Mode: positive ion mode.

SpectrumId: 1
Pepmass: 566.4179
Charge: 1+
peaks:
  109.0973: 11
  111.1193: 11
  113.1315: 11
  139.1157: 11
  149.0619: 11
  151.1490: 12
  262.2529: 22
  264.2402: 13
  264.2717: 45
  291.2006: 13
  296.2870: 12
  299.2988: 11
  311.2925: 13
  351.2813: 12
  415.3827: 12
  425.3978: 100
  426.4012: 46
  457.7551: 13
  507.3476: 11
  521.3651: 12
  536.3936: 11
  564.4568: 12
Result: LPE 24:0, C29H60NO7P, [M+H]+; lysophosphatidylethanolamine by its class-specific fragments. Branching and the place of the chain on the backbone are not determined. RT = 9.8 min.
Peak formulas, by exact mass: 507.3476: C26H52O7P+; 425.3978: C27H53O3+; 415.3827: C28H49NO+•; 262.2529: C18H32N+; 151.1490: C11H19+

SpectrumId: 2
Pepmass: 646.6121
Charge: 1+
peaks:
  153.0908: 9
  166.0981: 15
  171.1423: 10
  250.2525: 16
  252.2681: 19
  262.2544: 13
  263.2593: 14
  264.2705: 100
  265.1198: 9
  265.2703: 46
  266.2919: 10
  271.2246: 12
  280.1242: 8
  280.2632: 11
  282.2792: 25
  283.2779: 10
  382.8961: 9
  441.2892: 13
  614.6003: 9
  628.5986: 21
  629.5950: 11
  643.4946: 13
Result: [M+H]+ of Cer 18:1;O2/24:2, C42H79NO3 (rule-based lipid annotation). Double-bond positions are not determined. RT = 10.7 min.
Peak formulas, by exact mass: 282.2792: C18H36NO+; 280.2632: C18H34NO+; 262.2544: C18H32N+; 252.2681: C17H34N+; 250.2525: C17H32N+; 153.0908: C9H13O2+

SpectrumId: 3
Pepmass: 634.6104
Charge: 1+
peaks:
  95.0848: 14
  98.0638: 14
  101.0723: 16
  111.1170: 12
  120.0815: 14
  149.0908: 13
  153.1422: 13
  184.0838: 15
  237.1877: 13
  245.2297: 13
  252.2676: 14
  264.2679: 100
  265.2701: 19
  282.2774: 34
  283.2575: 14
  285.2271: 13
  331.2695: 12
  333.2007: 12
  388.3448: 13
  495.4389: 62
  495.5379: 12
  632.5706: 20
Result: Head-group and chain ions give ceramide: Cer 18:1;O2/23:1, C41H79NO3, [M+H]+. RT = 10.9 min.
Peak formulas, by exact mass: 264.2679: C18H34N+; 120.0815: C8H10N+; 111.1170: C8H15+; 95.0848: C7H11+

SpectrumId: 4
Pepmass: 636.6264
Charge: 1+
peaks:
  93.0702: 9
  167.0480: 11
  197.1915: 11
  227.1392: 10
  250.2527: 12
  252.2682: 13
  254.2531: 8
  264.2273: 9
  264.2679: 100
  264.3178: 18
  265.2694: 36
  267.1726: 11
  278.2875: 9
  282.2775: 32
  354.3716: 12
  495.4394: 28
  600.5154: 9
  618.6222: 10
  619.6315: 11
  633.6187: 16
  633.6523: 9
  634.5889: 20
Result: Fragments are those of a ceramide. Mass fits Cer 18:1;O2/23:0, C41H81NO3, as [M+H]+. RT = 11.1 min.
Peak formulas, by exact mass: 618.6222: C41H80NO2+; 264.2679: C18H34N+; 252.2682: C17H34N+; 250.2527: C17H32N+; 93.0702: C7H9+

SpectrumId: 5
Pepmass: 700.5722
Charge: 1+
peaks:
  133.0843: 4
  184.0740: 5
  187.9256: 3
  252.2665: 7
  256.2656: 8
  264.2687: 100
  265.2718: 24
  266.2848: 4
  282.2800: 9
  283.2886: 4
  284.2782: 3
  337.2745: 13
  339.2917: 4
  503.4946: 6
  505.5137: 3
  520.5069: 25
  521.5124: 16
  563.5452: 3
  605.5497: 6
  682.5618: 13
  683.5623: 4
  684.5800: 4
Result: Fragments are those of a hexosylceramide. Mass fits HexCer 18:1;O2/16:0, C40H77NO8, as [M+H]+. RT = 11.3 min.
Peak formulas, by exact mass: 682.5618: C40H76NO7+; 605.5497: C39H73O4+; 337.2745: C21H37O3+; 282.2800: C18H36NO+; 266.2848: C18H36N+; 264.2687: C18H34N+

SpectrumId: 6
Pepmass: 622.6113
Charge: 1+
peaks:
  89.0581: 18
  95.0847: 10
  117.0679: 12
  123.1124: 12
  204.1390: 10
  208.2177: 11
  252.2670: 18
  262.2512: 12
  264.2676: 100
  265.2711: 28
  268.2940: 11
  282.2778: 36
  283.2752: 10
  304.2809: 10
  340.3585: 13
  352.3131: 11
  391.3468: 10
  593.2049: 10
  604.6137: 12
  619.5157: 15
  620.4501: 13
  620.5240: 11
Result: [M+H]+ of Cer 18:1;O2/22:0, C40H79NO3 (rule-based lipid annotation). Double-bond positions are not determined. RT = 11.4 min.
Peak formulas, by exact mass: 340.3585: C22H46NO+; 95.0847: C7H11+

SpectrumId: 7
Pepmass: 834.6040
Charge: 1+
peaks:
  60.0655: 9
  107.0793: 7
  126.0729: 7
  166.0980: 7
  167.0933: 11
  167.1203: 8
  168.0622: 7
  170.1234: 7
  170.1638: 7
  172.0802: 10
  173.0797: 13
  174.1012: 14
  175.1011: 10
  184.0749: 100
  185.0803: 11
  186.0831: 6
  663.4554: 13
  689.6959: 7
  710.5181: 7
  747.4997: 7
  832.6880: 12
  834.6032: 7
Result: PC 40:6, C48H84NO8P, [M+H]+; phosphatidylcholine by its class-specific fragments. RT = 11.8 min.
Peak formulas, by exact mass: 834.6032: precursor; 747.4997: C43H72O8P+

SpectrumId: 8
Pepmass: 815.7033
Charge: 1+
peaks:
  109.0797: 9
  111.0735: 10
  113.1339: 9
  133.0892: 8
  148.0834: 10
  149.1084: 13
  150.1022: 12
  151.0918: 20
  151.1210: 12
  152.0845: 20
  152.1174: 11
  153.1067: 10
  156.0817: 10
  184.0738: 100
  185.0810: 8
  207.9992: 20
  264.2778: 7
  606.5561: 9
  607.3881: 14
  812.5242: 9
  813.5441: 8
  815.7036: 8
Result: Fragments are those of a sphingomyelin. Mass fits SM 42:1;O2, C47H95N2O6P, as [M+H]+. RT = 11.8 min.
Peak formulas, by exact mass: 815.7036: precursor; 156.0817: C11H10N+

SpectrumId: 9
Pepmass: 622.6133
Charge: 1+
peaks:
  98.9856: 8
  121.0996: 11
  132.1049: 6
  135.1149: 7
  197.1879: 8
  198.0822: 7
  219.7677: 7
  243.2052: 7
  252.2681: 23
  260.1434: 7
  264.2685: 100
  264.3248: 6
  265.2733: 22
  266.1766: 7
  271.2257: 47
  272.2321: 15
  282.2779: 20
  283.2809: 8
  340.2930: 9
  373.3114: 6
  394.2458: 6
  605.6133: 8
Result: Cer 18:1;O2/22:0, C40H79NO3, [M+H]+; ceramide by its class-specific fragments. RT = 11.9 min.
Peak formulas, by exact mass: 264.2685: C18H34N+; 252.2681: C17H34N+

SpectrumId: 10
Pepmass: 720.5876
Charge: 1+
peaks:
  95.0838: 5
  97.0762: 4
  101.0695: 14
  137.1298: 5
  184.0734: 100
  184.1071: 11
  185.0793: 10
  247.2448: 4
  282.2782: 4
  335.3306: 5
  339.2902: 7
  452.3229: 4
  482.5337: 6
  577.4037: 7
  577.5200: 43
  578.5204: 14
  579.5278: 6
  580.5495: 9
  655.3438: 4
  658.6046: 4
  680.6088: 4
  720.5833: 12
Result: ether phosphatidylcholine; PC O-32:0; C40H82NO7P; [M+H]+. RT = 12.7 min.
Peak formulas, by exact mass: 720.5833: precursor; 577.5200: C37H69O4+; 339.2902: C21H39O3+; 335.3306: C23H43O+; 282.2782: C18H36NO+

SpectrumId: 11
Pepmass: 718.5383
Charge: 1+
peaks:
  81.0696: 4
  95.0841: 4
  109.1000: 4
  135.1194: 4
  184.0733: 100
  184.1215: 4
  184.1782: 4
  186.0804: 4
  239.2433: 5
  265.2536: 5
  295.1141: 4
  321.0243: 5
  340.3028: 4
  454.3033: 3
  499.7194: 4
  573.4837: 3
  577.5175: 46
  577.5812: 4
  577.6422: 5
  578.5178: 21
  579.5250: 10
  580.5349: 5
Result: Composition C39H77NO8P+; not identified further. Likely class: Glycerophospholipids. (p = 1.00). RT = 13.3 min.
Peak formulas, by exact mass: 578.5178: C36H68NO4+; 577.5175: C37H69O4+; 265.2536: C18H33O+; 81.0696: C6H9+

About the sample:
Species: Homo sapiens sputum microbiota with fermented food microbes
Instrument: maXis
Sample metadata: material: cystic fibrosis sputum; treatment: co-culture with fermented food FF13
Project: CF Sputum vs. Food
Repository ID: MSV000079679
